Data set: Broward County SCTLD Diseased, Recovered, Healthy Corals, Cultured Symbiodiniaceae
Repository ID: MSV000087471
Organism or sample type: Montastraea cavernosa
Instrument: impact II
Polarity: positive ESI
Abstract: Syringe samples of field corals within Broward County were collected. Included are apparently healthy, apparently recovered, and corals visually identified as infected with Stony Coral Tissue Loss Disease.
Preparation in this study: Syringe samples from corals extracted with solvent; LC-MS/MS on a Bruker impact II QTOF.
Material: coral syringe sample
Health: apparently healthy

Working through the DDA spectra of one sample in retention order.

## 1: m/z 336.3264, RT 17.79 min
69.069(21) <C5H9+>; 81.070(56) <C6H9+>; 83.085(43) <C6H11+>; 86.060(9) <C4H8NO+>; 93.070(17) <C7H9+>; 95.085(69) <C7H11+>; 97.101(36) <C7H13+>; 100.076(18) <C5H10NO+>; 107.085(13) <C8H11+>; 109.101(40) <C8H13+>; 111.081(12) <C7H11O+>; 114.091(11) <C6H12NO+>; 121.101(15) <C9H13+>; 123.117(18) <C9H15+>; 135.117(14) <C10H15+>; 137.133(8) <C10H17+ (loss of C12H25NO)>; 147.117(10) <C11H15+ (loss of C11H27NO)>; 161.133(8) <C12H17+ (loss of C10H25NO)>; 226.217(7) <C14H28NO+ (loss of C8H14)>; 301.290(24) <C22H37+ (loss of H2O + NH3)>; 319.300(100) <C22H39O+ (loss of NH3)>; 336.326(97) <precursor>
-> Ion C22H42NO+, likely [M+H]+ of C22H41NO; structure open.

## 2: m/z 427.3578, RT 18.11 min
95.086(4) <C7H11+>; 145.102(7) <C11H13+>; 158.073(4); 173.096(100) <C12H13O+>; 175.112(24) <C12H15O+>; 191.107(93) <C12H15O2+>; 213.128(7) <C15H17O+>; 409.347(14) <C29H45O+ (loss of H2O)>; 427.357(67) <precursor>
-> The ion is C29H47O2+. Likely class: Steroids and steroid derivatives.

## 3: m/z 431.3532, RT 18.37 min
79.054(4) <C6H7+>; 81.069(23) <C6H9+>; 95.085(27) <C7H11+>; 97.101(7) <C7H13+>; 109.101(17) <C8H13+>; 121.101(10) <C9H13+>; 131.085(8) <C10H11+>; 135.118(7) <C10H15+>; 145.101(8) <C11H13+>; 149.097(8) <C10H13O+>; 161.096(12) <C11H13O+>; 173.097(12) <C12H13O+>; 175.112(13) <C12H15O+>; 191.107(17) <C12H15O2+>; 395.331(14) <C28H43O+ (loss of 2 H2O)>; 413.342(23) <C28H45O2+ (loss of H2O)>; 431.352(100) <precursor>
-> The ion is C28H47O3+. Likely class: Steroids and steroid derivatives.

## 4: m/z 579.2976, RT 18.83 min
433.239(2) <C29H29N4+ (loss of C6H10O4)>; 447.218(6) <C29H27N4O+ (loss of C6H12O3)>; 449.233(7) <C29H29N4O+ (loss of C6H10O3)>; 461.234(12) <C30H29N4O+ (loss of C5H10O3)>; 477.230(3) <C30H29N4O2+ (loss of C5H10O2)>; 519.275(2) <C33H35N4O2+ (loss of C2H4O2)>; 536.277(3); 547.271(37) <C34H35N4O3+ (loss of CH4O)>; 551.302(5) <C34H39N4O3+ (loss of CO)>; 579.297(100) <precursor>
-> Ion C35H39N4O4+, likely [M+H]+ of C35H38N4O4; structure open. Likely class: Tetrapyrroles and derivatives.
Structure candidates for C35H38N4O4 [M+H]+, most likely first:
  0.26 C=Cc1c2[nH]c(c1C)C=C1NC(=C3c4[nH]c(c(C)c4C(=O)C3C(=O)OC)C=c3[nH]c(c(C)c3CC)=C2)C(CCC=O)C1C
  0.07 C=Cc1c2[nH]c(c1C)C=C1NC(=C3c4[nH]c(c(C)c4C(=O)C3C(=O)OC)C=c3[nH]c(c(C=O)c3CC)=C2)C(CCC)C1C
  0.06 C=C1C(=O)c2c(C)c3cc4nc(cc5nc(cc6[nH]c(c1c2[nH]3)C(CCC(=O)OC)C6C)C(C)=C5COC)C(C)=C4CC
  0.61 none of these

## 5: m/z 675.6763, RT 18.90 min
81.070(4); 83.085(8) <C6H11+>; 95.085(6) <C7H11+>; 97.101(10) <C7H13+>; 100.076(4) <C5H10NO+>; 109.101(5) <C8H13+>; 111.117(6) <C8H15+>; 114.091(6) <C6H12NO+>; 121.101(4) <C9H13+>; 123.117(3); 125.096(3); 128.107(4) <C7H14NO+>; 135.117(6) <C10H15+>; 139.112(3); 142.123(3); 149.133(4) <C11H17+>; 163.148(3); 303.306(8) <C22H39+>; 321.316(13) <C22H41O+>; 338.343(100) <C22H44NO+>; 339.345(40); 340.348(4)
-> The ion is C44H87N2O2+. Likely class: Fatty Acyls.

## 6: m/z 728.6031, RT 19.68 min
86.096(4) <C5H12N+>; 104.107(88) <C5H14NO+>; 132.102(27) <C6H14NO2+>; 178.108(6) <C7H16NO4+>; 276.269(20) <C19H34N+>; 710.556(13); 728.602(100) <precursor>
-> Best ion formula, uncertain: C42H82NO8+.

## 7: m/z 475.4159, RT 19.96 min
69.070(12) <C5H9+>; 81.070(79) <C6H9+>; 83.085(18) <C6H11+>; 95.086(100) <C7H11+>; 97.101(13) <C7H13+>; 107.086(39) <C8H11+>; 109.101(64) <C8H13+>; 111.117(11) <C8H15+>; 121.101(43) <C9H13+>; 123.117(35) <C9H15+>; 135.117(29) <C10H15+>; 137.133(51) <C10H17+>; 147.117(11) <C11H15+>; 149.132(20) <C11H17+>; 151.148(9) <C11H19+>; 155.144(20) <C10H19O+>; 163.148(17) <C12H19+>; 177.165(17) <C13H21+>; 193.159(8) <C13H21O+>; 331.264(14) <C22H35O2+ (loss of C9H20O)>; 457.405(32) <C31H53O2+ (loss of H2O)>; 475.415(58) <precursor>
-> The ion is C31H55O3+.

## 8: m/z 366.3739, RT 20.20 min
69.069(7) <C5H9+>; 71.085(3) <C5H11+>; 81.069(7) <C6H9+>; 83.085(15) <C6H11+>; 85.101(3) <C6H13+>; 93.070(5) <C7H9+>; 95.085(9) <C7H11+>; 97.101(13) <C7H13+>; 100.076(6) <C5H10NO+>; 107.086(5) <C8H11+>; 109.101(5) <C8H13+>; 111.117(5) <C8H15+>; 114.091(6) <C6H12NO+>; 121.101(5) <C9H13+>; 125.096(3) <C8H13O+>; 128.107(3) <C7H14NO+>; 135.117(5) <C10H15+>; 149.133(3) <C11H17+>; 212.202(2) <C13H26NO+ (loss of C11H22)>; 331.336(6) <C24H43+ (loss of H2O + NH3)>; 349.347(20) <C24H45O+ (loss of NH3)>; 366.373(100) <precursor>
-> The ion is C24H48NO+. Likely class: Fatty Acyls.

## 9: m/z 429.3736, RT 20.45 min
81.070(4) <C6H9+>; 85.101(3); 95.085(5) <C7H11+>; 109.101(4); 121.101(3); 135.081(5) <C9H11O+>; 137.096(7) <C9H13O+>; 139.075(3); 149.096(15) <C10H13O+>; 159.117(3); 163.112(17) <C11H15O+>; 165.091(100) <C10H13O2+>; 173.096(3); 175.112(6) <C12H15O+>; 177.091(20) <C11H13O2+>; 187.112(3); 191.107(15) <C12H15O2+>; 201.128(3); 205.123(14) <C13H17O2+>; 219.139(7) <C14H19O2+>; 233.154(3); 429.373(82) <precursor>
-> The ion is C29H49O2+. Likely class: Prenol lipids.
Structure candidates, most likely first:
  0.12 Cc1c(C)c2c(c(C)c1O)C=CC(C)(CCCC(C)CCCC(C)CCCC(C)C)O2 as [M+H]+
  0.09 Tocopherylquinone, CC1=C(C)C(=O)C(CCC(C)(O)CCCC(C)CCCC(C)CCCC(C)C)=C(C)C1=O as [M+H-H2O]+
  0.04 Cc1c(C)c2c(c(C)c1O)CCC(C)(CCCC(C)CCCC(C)CCCC(C)(C)O)O2 as [M+H-H2O]+
  0.03 13-hydroxy-alpha-tocopherol, Cc1c(C)c2c(c(C)c1O)CCC(C)(CCCC(C)CCCC(C)CCCC(C)CO)O2 as [M+H-H2O]+
  0.72 none of these

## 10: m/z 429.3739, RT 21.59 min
81.070(6) <C6H9+>; 95.085(5) <C7H11+>; 163.112(15) <C11H15O+>; 165.091(100) <C10H13O2+>; 191.107(18) <C12H15O2+>; 429.373(17) <precursor>
-> The ion is C29H49O2+.

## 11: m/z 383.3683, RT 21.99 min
67.053(5) <C5H7+>; 81.069(23) <C6H9+>; 95.085(34) <C7H11+>; 105.070(19) <C8H9+>; 109.101(36) <C8H13+>; 119.085(16) <C9H11+>; 133.102(20) <C10H13+>; 135.117(28) <C10H15+>; 137.132(5) <C10H17+>; 147.117(56) <C11H15+>; 149.133(15) <C11H17+>; 161.132(39) <C12H17+>; 163.148(5) <C12H19+>; 175.148(16) <C13H19+>; 189.165(7) <C14H21+ (loss of C14H26)>; 203.180(5) <C15H23+ (loss of C13H24)>; 215.180(7) <C16H23+ (loss of C12H24)>; 229.196(5) <C17H25+ (loss of C11H22)>; 243.212(6) <C18H27+ (loss of C10H20)>; 383.367(100) <precursor>
-> The ion is C28H47+. Likely class: Steroids and steroid derivatives.

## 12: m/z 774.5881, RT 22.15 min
86.096(4); 104.107(100) <C5H14NO+>; 132.102(33) <C6H14NO2+>; 184.074(7) <C12H10NO+>; 774.586(96) <precursor>
-> Best ion formula, uncertain: C46H80NO8+.

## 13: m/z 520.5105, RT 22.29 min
82.065(4); 95.085(3); 252.269(10) <C17H34N+>; 264.269(100) <C18H34N+>; 282.280(11) <C18H36NO+>; 520.508(32) <precursor>
-> The ion is C34H66NO2+. Likely class: Sphingolipids.
